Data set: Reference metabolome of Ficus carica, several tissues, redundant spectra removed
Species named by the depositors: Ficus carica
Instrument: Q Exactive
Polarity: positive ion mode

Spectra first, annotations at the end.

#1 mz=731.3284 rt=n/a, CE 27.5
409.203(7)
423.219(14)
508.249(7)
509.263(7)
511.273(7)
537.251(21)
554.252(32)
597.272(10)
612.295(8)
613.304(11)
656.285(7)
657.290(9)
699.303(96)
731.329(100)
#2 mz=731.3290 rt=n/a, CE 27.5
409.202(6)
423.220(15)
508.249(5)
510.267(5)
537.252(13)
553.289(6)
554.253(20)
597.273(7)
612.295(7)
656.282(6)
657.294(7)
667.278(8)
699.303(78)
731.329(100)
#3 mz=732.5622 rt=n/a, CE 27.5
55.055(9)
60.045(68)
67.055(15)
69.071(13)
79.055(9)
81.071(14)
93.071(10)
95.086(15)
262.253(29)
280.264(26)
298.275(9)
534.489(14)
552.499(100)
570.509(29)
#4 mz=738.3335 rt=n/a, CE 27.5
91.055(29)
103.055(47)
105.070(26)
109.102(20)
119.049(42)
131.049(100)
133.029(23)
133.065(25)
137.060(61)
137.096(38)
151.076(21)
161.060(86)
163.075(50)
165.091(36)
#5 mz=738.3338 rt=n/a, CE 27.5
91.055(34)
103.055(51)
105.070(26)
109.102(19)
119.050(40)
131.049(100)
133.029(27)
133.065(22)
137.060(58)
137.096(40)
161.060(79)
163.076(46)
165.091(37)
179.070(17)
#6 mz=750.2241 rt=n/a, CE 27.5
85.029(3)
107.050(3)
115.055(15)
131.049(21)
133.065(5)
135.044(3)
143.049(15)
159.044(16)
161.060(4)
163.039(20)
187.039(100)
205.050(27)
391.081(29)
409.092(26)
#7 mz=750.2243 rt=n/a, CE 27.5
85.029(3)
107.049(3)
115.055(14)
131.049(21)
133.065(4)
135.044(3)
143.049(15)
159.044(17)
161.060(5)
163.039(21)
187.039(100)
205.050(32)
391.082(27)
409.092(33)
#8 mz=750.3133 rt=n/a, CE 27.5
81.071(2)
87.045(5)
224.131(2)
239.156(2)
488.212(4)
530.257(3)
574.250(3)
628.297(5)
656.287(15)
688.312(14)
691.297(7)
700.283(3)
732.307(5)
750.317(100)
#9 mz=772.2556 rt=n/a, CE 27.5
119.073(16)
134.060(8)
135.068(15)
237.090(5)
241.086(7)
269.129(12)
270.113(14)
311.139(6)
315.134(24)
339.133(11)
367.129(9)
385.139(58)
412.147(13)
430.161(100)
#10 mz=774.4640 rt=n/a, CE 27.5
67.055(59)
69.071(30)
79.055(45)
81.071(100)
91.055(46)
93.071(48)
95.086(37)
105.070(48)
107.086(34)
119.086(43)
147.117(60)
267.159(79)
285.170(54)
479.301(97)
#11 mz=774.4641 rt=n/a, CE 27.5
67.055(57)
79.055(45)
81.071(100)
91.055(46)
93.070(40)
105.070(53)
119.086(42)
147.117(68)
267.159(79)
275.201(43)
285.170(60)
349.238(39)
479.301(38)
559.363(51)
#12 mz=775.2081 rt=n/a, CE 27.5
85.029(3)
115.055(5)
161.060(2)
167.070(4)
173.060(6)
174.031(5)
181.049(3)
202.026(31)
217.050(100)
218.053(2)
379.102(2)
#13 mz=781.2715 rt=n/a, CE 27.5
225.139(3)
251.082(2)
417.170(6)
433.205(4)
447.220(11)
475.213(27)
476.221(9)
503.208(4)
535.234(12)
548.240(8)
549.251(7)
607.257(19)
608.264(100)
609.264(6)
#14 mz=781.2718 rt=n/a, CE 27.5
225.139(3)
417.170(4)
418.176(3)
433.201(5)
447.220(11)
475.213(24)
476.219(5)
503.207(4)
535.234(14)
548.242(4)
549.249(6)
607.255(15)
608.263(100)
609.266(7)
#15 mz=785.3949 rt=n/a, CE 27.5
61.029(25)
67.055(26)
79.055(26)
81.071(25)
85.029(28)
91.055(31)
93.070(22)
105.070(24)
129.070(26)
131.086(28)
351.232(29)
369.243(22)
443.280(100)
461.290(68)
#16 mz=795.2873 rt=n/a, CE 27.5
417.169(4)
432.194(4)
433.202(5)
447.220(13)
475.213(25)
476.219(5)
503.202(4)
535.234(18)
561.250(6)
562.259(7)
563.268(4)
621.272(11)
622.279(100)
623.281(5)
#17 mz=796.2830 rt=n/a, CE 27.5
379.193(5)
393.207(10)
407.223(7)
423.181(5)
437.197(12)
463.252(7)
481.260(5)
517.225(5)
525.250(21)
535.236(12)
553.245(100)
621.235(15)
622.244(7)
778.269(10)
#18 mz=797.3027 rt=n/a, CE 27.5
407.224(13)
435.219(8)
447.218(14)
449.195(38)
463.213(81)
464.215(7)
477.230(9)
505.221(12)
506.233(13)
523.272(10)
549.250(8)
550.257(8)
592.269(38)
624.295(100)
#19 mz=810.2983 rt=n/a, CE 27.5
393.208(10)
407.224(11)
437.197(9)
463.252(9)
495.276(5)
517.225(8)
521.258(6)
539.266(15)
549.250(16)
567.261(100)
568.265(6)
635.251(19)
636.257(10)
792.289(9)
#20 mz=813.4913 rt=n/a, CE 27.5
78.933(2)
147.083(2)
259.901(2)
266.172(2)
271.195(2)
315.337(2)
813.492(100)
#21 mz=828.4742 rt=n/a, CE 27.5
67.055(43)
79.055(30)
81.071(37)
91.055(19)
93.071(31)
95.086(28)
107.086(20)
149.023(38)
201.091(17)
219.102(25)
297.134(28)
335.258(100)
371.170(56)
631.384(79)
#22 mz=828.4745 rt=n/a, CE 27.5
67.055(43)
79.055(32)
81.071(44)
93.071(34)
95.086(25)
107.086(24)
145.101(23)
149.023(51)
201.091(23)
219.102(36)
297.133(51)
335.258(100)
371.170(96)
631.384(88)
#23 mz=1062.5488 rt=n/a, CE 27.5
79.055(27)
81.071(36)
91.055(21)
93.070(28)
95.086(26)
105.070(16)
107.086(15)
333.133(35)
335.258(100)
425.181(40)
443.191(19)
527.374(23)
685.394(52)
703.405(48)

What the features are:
1 (731.3284): Not annotated.
2 (731.3290): No annotation.
3 (732.5622): Main product ions: 570.509 C34H68NO5+, 552.499 C34H66NO4+, 262.253 C18H32N+, 60.045 C2H6NO+. C40H78NO10+; most likely C40H77NO10 as [M+H]+. No structure assigned. Likely class: Sphingolipids. (p = 0.97)
4 (738.3335): Fragments: 163.075 C10H11O2+, 161.060 C10H9O2+, 137.060 C8H9O2+, 131.049 C9H7O+. C36H52NO15+; most likely C36H48O15 as [M+NH4]+. No structure assigned. (p = 0.99)
5 (738.3338): C36H52NO15+; most likely C36H48O15 as [M+NH4]+. No structure assigned. (p = 0.99)
6 (750.2241): C34H40NO18+; most likely C34H36O18 as [M+NH4]+. No structure assigned.
7 (750.2243): C34H40NO18+; most likely C34H36O18 as [M+NH4]+. No structure assigned.
8 (750.3133): No confident match or formula.
9 (772.2556): Unassigned.
10 (774.4640): C39H68NO14+; most likely C39H64O14 as [M+NH4]+. No structure assigned.
11 (774.4641): C39H68NO14+; most likely C39H64O14 as [M+NH4]+. No structure assigned.
12 (775.2081): Unassigned.
13 (781.2715): Unassigned.
14 (781.2718): Unknown.
15 (785.3949): Composition C39H61O16+; not identified further.
16 (795.2873): No confident match or formula.
17 (796.2830): No confident match or formula.
18 (797.3027): Not annotated.
19 (810.2983): Unknown.
20 (813.4913): Unknown.
21 (828.4742): C42H70NO15+; most likely C42H66O15 as [M+NH4]+. No structure assigned.
22 (828.4745): C42H70NO15+; most likely C42H66O15 as [M+NH4]+. No structure assigned. (p = 0.97)
23 (1062.5488): Main product ions: 703.405 C39H59O11+, 685.394 C39H57O10+, 335.258 C21H35O3+. C51H84NO22+; most likely C51H80O22 as [M+NH4]+. No structure assigned. (p = 0.95)
